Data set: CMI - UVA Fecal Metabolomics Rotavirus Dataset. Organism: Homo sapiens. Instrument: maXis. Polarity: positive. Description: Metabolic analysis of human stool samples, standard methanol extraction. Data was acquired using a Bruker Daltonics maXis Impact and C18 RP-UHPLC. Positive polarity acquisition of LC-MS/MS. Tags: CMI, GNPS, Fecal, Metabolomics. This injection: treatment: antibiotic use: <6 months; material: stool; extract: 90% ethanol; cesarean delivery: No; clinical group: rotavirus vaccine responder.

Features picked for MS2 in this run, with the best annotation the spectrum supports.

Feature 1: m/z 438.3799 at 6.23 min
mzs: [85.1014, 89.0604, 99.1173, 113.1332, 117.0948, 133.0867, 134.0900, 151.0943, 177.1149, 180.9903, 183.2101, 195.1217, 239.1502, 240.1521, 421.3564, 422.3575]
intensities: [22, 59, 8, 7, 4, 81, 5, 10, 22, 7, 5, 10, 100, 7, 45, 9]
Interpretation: Ion C23H52NO6+, likely [M+NH4]+ of C23H48O6; structure open. Likely class: Organooxygen compounds. Estimated probability 0.98.
Chance of each structure for C23H48O6 [M+NH4]+: 2-[2-[2-[2-(2-tridecoxyethoxy)ethoxy]ethoxy]ethoxy]ethanol, CCCCCCCCCCCCCOCCOCCOCCOCCOCCO 0.30; other 0.70
Peak assignments: 239.1502 = C10H23O6+; 113.1332 = C8H17+; 99.1173 = C7H15+; 85.1014 = C6H13+

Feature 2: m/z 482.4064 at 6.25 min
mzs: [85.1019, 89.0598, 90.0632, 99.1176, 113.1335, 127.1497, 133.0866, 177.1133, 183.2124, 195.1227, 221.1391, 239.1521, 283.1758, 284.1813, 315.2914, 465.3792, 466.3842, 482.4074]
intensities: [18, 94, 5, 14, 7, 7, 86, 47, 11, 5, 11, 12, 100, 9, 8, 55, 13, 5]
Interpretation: Ion C25H56NO7+, likely [M+NH4]+ of C25H52O7; structure open. Likely class: Organooxygen compounds. Estimated probability 0.98.
Chance of each structure for C25H52O7 [M+NH4]+: CCCCCCCCCCCCCOCCOCCOCCOCCOCCOCCO 0.30; CC(C)CCCCCCCCCCOCCOCCOCCOCCOCCOCCO 0.12; other 0.58
Peak assignments: 482.4074 = precursor; 465.3792 = C25H53O7+ (NH3 lost); 283.1758 = C12H27O7+; 195.1227 = C8H19O5+; 183.2124 = C13H27+; 113.1335 = C8H17+; 99.1176 = C7H15+; 85.1019 = C6H13+

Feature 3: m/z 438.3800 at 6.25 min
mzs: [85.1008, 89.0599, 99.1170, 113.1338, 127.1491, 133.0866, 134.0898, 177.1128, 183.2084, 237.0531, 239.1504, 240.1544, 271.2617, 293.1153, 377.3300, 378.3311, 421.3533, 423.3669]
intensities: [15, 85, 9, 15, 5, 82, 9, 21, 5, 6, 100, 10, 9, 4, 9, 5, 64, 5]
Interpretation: Ion C23H52NO6+, likely [M+NH4]+ of C23H48O6; structure open. Estimated probability 0.98.
Chance of each structure for C23H48O6 [M+NH4]+: 2-[2-[2-[2-(2-tridecoxyethoxy)ethoxy]ethoxy]ethoxy]ethanol, CCCCCCCCCCCCCOCCOCCOCCOCCOCCO 0.30; other 0.70
Peak assignments: 421.3533 = C23H49O6+ (NH3 lost); 239.1504 = C10H23O6+; 127.1491 = C9H19+; 113.1338 = C8H17+; 99.1170 = C7H15+; 85.1008 = C6H13+

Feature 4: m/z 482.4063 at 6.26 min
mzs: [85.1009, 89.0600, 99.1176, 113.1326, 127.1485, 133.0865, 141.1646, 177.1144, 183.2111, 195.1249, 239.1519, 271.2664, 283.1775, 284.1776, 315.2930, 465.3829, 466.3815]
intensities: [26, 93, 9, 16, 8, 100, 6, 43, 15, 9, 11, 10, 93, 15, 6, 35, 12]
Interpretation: Ion C25H56NO7+, likely [M+NH4]+ of C25H52O7; structure open. Estimated probability 0.98.
Chance of each structure for C25H52O7 [M+NH4]+: CCCCCCCCCCCCCOCCOCCOCCOCCOCCOCCO 0.30; CC(C)CCCCCCCCCCOCCOCCOCCOCCOCCOCCO 0.12; other 0.58
Peak assignments: 465.3829 = C25H53O7+ (NH3 lost); 283.1775 = C12H27O7+; 183.2111 = C13H27+; 141.1646 = C10H21+; 127.1485 = C9H19+; 113.1326 = C8H17+; 99.1176 = C7H15+; 85.1009 = C6H13+

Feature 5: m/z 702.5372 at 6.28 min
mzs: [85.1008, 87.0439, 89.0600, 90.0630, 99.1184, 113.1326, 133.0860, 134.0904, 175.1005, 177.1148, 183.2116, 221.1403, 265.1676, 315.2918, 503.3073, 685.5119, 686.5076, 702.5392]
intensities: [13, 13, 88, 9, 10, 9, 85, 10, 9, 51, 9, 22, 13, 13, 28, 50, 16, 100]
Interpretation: Ion formula C35H76NO12+; adduct and structure open. Likely class: Organooxygen compounds. Estimated probability 0.98.
Peak assignments: 702.5392 = precursor; 686.5076 = C34H72NO12+ (CH4 lost); 685.5119 = C35H73O12+ (NH3 lost); 503.3073 = C22H47O12+; 315.2918 = C19H39O3+; 265.1676 = C15H23NO3+•; 221.1403 = C10H21O5+; 183.2116 = C13H27+; 177.1148 = C11H15NO+•; 175.1005 = C11H13NO+•; 133.0860 = C6H13O3+; 113.1326 = C8H17+; 89.0600 = C4H9O2+; 87.0439 = C4H7O2+; 85.1008 = C6H13+

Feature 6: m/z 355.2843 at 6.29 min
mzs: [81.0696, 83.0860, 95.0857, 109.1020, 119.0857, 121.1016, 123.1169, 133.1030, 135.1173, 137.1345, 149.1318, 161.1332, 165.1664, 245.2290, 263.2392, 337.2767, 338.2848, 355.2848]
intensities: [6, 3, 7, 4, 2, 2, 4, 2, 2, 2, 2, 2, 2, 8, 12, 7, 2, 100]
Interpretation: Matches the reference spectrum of MG 18:2: C21H38O4, ion [M+H]+.
Peak assignments: 355.2848 = precursor; 263.2392 = C18H31O+ (C3H8O3 lost); 161.1332 = C12H17+; 135.1173 = C10H15+; 123.1169 = C9H15+; 121.1016 = C9H13+; 119.0857 = C9H11+; 109.1020 = C8H13+; 95.0857 = C7H11+; 83.0860 = C6H11+; 81.0696 = C6H9+

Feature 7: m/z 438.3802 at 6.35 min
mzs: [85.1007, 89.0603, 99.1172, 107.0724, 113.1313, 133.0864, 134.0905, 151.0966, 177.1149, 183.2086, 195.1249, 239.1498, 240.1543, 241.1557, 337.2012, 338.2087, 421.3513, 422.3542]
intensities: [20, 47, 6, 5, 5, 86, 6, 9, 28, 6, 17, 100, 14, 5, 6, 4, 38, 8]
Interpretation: Ion C23H52NO6+, likely [M+NH4]+ of C23H48O6; structure open. Estimated probability 0.97.
Chance of each structure for C23H48O6 [M+NH4]+: 2-[2-[2-[2-(2-tridecoxyethoxy)ethoxy]ethoxy]ethoxy]ethanol, CCCCCCCCCCCCCOCCOCCOCCOCCOCCO 0.30; other 0.70
Peak assignments: 239.1498 = C10H23O6+; 151.0966 = C6H15O4+; 99.1172 = C7H15+; 85.1007 = C6H13+

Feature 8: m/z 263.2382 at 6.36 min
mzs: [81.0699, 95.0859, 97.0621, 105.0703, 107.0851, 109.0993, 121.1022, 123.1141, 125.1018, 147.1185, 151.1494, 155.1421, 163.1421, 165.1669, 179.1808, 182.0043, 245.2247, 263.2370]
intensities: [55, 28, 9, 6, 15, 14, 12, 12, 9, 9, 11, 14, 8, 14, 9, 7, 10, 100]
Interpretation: Ion formula C18H31O+; adduct and structure open. Estimated probability 1.00.
Peak assignments: 263.2370 = precursor; 179.1808 = C13H23+ (C5H8O lost); 151.1494 = C11H19+; 121.1022 = C9H13+; 107.0851 = C8H11+; 105.0703 = C8H9+; 95.0859 = C7H11+; 81.0699 = C6H9+

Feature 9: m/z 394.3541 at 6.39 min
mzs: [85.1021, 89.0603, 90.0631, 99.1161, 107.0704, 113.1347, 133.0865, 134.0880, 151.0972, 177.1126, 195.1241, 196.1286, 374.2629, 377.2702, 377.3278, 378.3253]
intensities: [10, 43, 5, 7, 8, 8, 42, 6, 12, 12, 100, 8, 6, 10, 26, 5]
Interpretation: Ion C21H48NO5+, likely [M+NH4]+ of C21H44O5; structure open. Estimated probability 0.93.
Chance of each structure for C21H44O5 [M+NH4]+: 2-[2-[2-(2-tridecoxyethoxy)ethoxy]ethoxy]ethanol, CCCCCCCCCCCCCOCCOCCOCCOCCO 0.30; 2-[2-[2-[2-(11-methyldodecoxy)ethoxy]ethoxy]ethoxy]ethanol, CC(C)CCCCCCCCCCOCCOCCOCCOCCO 0.05; other 0.65
Peak assignments: 377.3278 = C21H45O5+ (NH3 lost); 195.1241 = C8H19O5+; 151.0972 = C6H15O4+; 107.0704 = C4H11O3+; 85.1021 = C6H13+

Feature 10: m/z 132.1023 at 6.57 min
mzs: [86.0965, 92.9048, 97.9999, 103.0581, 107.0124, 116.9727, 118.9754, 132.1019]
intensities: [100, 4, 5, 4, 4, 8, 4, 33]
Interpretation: Ion C6H14NO2+, likely [M+H]+ of C6H13NO2; structure open. Likely class: Carboxylic acids and derivatives. Estimated probability 0.99.
Chance of each structure for C6H13NO2 [M+H]+: Isoleucine, CCC(C)C(N)C(=O)O 0.21; Leucine, CC(C)CC(N)C(=O)O 0.05; other 0.74
Peak assignments: 132.1019 = precursor; 86.0965 = C5H12N+ (CH2O2 lost)

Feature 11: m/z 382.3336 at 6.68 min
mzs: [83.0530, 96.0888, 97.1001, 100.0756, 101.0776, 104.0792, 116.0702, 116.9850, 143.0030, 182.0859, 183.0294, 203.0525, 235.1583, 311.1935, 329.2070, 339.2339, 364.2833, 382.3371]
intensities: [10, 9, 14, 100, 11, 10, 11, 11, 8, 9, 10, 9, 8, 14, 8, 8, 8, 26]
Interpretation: Ion formula C23H44NO3+; adduct and structure open. Estimated probability 0.90.
Peak assignments: 382.3371 = precursor; 116.0702 = C5H10NO2+; 100.0756 = C5H10NO+

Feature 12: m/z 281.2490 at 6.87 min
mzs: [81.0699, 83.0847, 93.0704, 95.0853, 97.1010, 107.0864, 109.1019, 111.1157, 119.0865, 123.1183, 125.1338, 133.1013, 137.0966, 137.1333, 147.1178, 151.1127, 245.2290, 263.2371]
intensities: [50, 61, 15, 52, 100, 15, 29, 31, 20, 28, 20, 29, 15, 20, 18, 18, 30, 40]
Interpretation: Ion formula C18H33O2+; adduct and structure open. Estimated probability 1.00.
Peak assignments: 263.2371 = C18H31O+ (H2O lost); 151.1127 = C10H15O+; 147.1178 = C11H15+; 137.1333 = C10H17+; 137.0966 = C9H13O+; 133.1013 = C10H13+; 125.1338 = C9H17+; 119.0865 = C9H11+; 109.1019 = C8H13+; 107.0864 = C8H11+; 97.1010 = C7H13+; 95.0853 = C7H11+; 93.0704 = C7H9+; 81.0699 = C6H9+

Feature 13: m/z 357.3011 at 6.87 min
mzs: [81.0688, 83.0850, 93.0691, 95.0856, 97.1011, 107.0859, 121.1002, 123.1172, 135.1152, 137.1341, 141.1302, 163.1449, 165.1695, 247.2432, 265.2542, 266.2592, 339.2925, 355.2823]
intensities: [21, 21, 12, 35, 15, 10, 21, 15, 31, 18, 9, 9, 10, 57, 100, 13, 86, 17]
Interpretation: Tentative: MG 18:1 (C21H40O4, [M+H]+). The chain is known only by its carbons and double bonds.
Peak assignments: 339.2925 = C21H39O3+ (H2O lost); 265.2542 = C18H33O+ (C3H8O3 lost); 247.2432 = C18H31+; 123.1172 = C9H15+; 107.0859 = C8H11+; 97.1011 = C7H13+; 95.0856 = C7H11+; 83.0850 = C6H11+

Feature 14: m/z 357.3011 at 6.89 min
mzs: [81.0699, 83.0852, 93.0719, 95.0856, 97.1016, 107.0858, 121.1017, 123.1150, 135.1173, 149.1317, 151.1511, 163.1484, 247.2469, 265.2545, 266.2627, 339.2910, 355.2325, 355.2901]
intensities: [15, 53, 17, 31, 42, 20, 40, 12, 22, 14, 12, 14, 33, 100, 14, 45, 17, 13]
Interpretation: Tentative: MG 18:1 (C21H40O4, [M+H]+).
Peak assignments: 339.2910 = C21H39O3+ (H2O lost); 265.2545 = C18H33O+ (C3H8O3 lost); 163.1484 = C12H19+; 135.1173 = C10H15+; 121.1017 = C9H13+; 107.0858 = C8H11+; 97.1016 = C7H13+; 95.0856 = C7H11+; 83.0852 = C6H11+; 81.0699 = C6H9+

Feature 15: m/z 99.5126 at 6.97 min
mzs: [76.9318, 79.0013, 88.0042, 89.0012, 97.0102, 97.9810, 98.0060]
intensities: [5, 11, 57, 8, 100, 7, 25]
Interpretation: No confident match or formula.

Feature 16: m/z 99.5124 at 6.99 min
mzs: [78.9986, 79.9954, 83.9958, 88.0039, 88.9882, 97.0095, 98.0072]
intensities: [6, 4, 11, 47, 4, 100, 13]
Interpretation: Not annotated.

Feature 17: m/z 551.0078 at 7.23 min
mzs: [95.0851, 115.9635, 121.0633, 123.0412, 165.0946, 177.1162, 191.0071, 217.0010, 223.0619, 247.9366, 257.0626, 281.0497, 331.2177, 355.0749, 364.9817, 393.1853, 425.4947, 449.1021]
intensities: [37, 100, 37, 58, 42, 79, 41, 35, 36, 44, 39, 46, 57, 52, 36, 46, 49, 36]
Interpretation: Unknown.

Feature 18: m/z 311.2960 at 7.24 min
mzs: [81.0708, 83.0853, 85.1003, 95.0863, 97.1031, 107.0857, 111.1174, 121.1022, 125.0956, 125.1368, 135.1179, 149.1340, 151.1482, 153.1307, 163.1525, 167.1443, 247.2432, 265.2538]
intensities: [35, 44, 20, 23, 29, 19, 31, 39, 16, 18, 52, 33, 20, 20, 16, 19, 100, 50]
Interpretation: Ion C20H39O2+, likely [M+H]+ of C20H38O2; structure open. Likely class: Fatty Acyls. Estimated probability 0.93.
Peak assignments: 265.2538 = C18H33O+ (C2H6O lost); 247.2432 = C18H31+ (C2H8O2 lost); 167.1443 = C11H19O+; 151.1482 = C11H19+; 149.1340 = C11H17+; 135.1179 = C10H15+; 125.0956 = C8H13O+; 121.1022 = C9H13+; 111.1174 = C8H15+; 107.0857 = C8H11+; 95.0863 = C7H11+; 83.0853 = C6H11+; 81.0708 = C6H9+

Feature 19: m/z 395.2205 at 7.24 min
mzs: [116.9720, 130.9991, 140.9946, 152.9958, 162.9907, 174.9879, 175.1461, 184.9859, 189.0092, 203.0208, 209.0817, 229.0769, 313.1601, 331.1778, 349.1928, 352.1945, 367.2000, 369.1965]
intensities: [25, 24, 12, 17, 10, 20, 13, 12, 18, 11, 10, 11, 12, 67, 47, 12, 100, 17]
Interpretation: Unassigned.

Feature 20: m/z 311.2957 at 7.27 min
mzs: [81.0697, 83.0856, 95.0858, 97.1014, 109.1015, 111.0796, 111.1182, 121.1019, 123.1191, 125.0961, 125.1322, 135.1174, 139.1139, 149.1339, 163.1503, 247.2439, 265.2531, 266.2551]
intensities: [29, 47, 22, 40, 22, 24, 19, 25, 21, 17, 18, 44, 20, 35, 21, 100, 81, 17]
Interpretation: Ion C20H39O2+, likely [M+H]+ of C20H38O2; structure open. Estimated probability 0.97.
Peak assignments: 265.2531 = C18H33O+ (C2H6O lost); 247.2439 = C18H31+ (C2H8O2 lost); 149.1339 = C11H17+; 135.1174 = C10H15+; 125.1322 = C9H17+; 125.0961 = C8H13O+; 121.1019 = C9H13+; 111.1182 = C8H15+; 109.1015 = C8H13+; 97.1014 = C7H13+; 95.0858 = C7H11+; 83.0856 = C6H11+; 81.0697 = C6H9+

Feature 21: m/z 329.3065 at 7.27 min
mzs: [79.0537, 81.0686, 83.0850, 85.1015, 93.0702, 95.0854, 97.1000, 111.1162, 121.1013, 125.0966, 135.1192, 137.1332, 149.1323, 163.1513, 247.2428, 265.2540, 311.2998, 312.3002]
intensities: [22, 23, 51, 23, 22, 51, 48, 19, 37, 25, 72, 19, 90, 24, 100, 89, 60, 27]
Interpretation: Ion C20H41O3+, likely [M+H]+ of C20H40O3; structure open. Likely class: Fatty Acyls. Estimated probability 0.96.
Chance of each structure for C20H40O3 [M+H]+: ethyl 12-hydroxyoctadecanoate, CCCCCCC(O)CCCCCCCCCCC(=O)OCC 0.06; ethyl 10-hydroxyoctadecanoate, CCCCCCCCC(O)CCCCCCCCC(=O)OCC 0.06; ethyl 9-hydroxyoctadecanoate, CCCCCCCCCC(O)CCCCCCCC(=O)OCC 0.04; ethyl 7-hydroxyoctadecanoate, CCCCCCCCCCCC(O)CCCCCC(=O)OCC 0.03; other 0.81
Peak assignments: 265.2540 = C18H33O+ (C2H8O2 lost); 247.2428 = C18H31+ (C2H10O3 lost); 149.1323 = C11H17+; 137.1332 = C10H17+; 125.0966 = C8H13O+; 121.1013 = C9H13+; 95.0854 = C7H11+; 93.0702 = C7H9+; 85.1015 = C6H13+; 83.0850 = C6H11+; 79.0537 = C6H7+

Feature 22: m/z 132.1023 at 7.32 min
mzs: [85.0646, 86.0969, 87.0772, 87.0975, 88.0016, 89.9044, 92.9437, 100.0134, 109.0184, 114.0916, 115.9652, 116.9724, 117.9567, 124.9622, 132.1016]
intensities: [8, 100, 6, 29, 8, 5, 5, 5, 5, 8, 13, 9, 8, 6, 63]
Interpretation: Ion C6H14NO2+, likely [M+H]+ of C6H13NO2; structure open. Estimated probability 0.94.
Chance of each structure for C6H13NO2 [M+H]+: Leucine, CC(C)CC(N)C(=O)O 0.50; Isoleucine, CCC(C)C(N)C(=O)O 0.07; other 0.43
Peak assignments: 132.1016 = precursor; 114.0916 = C6H12NO+ (H2O lost); 86.0969 = C5H12N+ (CH2O2 lost); 85.0646 = C5H9O+ (CH5NO lost)

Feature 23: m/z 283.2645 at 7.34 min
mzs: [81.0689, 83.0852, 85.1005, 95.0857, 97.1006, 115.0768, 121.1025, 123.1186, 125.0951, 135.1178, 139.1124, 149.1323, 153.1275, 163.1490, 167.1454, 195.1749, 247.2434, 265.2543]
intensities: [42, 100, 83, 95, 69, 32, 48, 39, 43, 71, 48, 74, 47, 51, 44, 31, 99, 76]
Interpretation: Ion formula C18H35O2+; adduct and structure open. Estimated probability 1.00.
Peak assignments: 265.2543 = C18H33O+ (H2O lost); 247.2434 = C18H31+ (2 H2O lost); 195.1749 = C13H23O+ (C5H12O lost); 153.1275 = C10H17O+; 149.1323 = C11H17+; 139.1124 = C9H15O+; 135.1178 = C10H15+; 121.1025 = C9H13+; 97.1006 = C7H13+; 95.0857 = C7H11+; 85.1005 = C6H13+; 83.0852 = C6H11+

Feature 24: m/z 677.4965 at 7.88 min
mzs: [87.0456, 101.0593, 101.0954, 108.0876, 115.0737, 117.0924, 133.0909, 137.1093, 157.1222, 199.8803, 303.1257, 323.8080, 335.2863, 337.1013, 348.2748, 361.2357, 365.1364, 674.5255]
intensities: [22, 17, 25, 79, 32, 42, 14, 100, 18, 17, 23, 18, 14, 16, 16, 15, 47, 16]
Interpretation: Unassigned.

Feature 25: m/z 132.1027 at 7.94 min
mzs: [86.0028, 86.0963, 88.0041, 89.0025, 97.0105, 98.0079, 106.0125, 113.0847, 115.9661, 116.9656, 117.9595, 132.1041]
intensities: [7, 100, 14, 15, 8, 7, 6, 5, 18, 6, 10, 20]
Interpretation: Ion C6H14NO2+, likely [M+H]+ of C6H13NO2; structure open. Estimated probability 0.98.
Chance of each structure for C6H13NO2 [M+H]+: Leucine, CC(C)CC(N)C(=O)O 0.13; Isoleucine, CCC(C)C(N)C(=O)O 0.06; Norleucine, CCCCC(N)C(=O)O 0.04; other 0.77
Peak assignments: 86.0963 = C5H12N+ (CH2O2 lost)

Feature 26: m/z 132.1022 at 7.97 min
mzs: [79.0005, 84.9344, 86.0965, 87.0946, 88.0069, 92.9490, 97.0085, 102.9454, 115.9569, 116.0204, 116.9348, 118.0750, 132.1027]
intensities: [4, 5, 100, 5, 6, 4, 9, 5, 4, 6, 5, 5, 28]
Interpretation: Ion C6H14NO2+, likely [M+H]+ of C6H13NO2; structure open. Likely class: Carboxylic acids and derivatives. Estimated probability 0.95.
Chance of each structure for C6H13NO2 [M+H]+: Leucine, CC(C)CC(N)C(=O)O 0.13; Isoleucine, CCC(C)C(N)C(=O)O 0.06; Norleucine, CCCCC(N)C(=O)O 0.04; other 0.77
Peak assignments: 132.1027 = precursor; 86.0965 = C5H12N+ (CH2O2 lost)

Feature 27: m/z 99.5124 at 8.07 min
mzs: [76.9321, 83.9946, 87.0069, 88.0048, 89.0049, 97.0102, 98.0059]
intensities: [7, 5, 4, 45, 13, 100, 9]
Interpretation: No annotation.

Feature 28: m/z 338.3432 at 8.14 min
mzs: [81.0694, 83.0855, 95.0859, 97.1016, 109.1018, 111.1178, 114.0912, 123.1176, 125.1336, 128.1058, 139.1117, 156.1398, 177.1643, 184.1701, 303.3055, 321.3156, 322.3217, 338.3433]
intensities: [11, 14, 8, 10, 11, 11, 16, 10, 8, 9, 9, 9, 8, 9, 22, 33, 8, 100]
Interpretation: Ion formula C22H44NO+; adduct and structure open. Estimated probability 1.00.
Peak assignments: 338.3433 = precursor; 321.3156 = C22H41O+ (NH3 lost); 303.3055 = C22H39+ (H2O + NH3 lost); 184.1701 = C11H22NO+; 177.1643 = C13H21+; 156.1398 = C9H18NO+; 139.1117 = C9H15O+; 125.1336 = C9H17+; 123.1176 = C9H15+; 114.0912 = C6H12NO+; 111.1178 = C8H15+; 109.1018 = C8H13+; 97.1016 = C7H13+; 95.0859 = C7H11+; 83.0855 = C6H11+; 81.0694 = C6H9+

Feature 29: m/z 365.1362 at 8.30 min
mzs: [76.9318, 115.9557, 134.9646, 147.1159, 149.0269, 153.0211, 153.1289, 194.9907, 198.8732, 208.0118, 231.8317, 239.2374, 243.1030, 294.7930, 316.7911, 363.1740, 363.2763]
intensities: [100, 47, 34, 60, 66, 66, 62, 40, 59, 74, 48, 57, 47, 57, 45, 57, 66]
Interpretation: Unknown.
